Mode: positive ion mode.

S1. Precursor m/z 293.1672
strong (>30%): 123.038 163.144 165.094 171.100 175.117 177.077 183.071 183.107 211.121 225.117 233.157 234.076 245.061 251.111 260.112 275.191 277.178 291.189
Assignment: No annotation. RT = 4.8 min

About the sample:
Source given for the study: environmental samples
Acquired on: maXis
Study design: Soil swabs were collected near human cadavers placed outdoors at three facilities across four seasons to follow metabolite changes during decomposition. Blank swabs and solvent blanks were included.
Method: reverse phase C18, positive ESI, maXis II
Material: soil swab near human cadaver
Treatment: cadaver decomposition
Setting: temperate forest facility
Study: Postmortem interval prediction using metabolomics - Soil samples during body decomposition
